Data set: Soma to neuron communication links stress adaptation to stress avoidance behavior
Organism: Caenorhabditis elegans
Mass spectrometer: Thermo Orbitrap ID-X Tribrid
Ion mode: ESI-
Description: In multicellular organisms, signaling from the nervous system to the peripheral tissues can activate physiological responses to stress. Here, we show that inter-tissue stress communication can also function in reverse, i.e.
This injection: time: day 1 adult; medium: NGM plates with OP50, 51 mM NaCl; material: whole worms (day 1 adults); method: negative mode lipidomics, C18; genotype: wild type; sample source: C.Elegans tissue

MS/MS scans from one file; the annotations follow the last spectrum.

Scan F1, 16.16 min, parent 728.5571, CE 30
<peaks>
78.9591, 9 <O3P->
140.0121, 34 <C2H7NO4P->
172.0459, 6
267.2330, 24 <C17H31O2->
279.2335, 100 <C18H31O2->
280.2374, 9
281.2484, 35 <C18H33O2->
466.3340, 11
512.7139, 5
728.5607, 18 <precursor>
</peaks>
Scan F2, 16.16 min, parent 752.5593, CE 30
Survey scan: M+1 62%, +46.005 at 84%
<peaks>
117.1396, 5
226.8516, 5
237.0286, 5
305.2485, 100 <C20H33O2->
447.0736, 5
464.3176, 7
479.0760, 4
752.5587, 8 <precursor>
</peaks>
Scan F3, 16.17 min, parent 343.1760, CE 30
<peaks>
59.0140, 100 <C2H3O2->
79.9396, 25
87.0089, 39 <C3H3O3->
191.9853, 28
283.1901, 32
334.9904, 26
</peaks>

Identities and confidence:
F1 (728.5571): C41H79NO7P-; most likely C41H80NO7P as [M-H]-. No structure assigned. Likely class: Glycerophospholipids.
F2 (752.5593): C43H79NO7P-; most likely C43H80NO7P as [M-H]-. No structure assigned. Likely class: Glycerophospholipids.
F3 (343.1760): The ion is C17H27O7-.
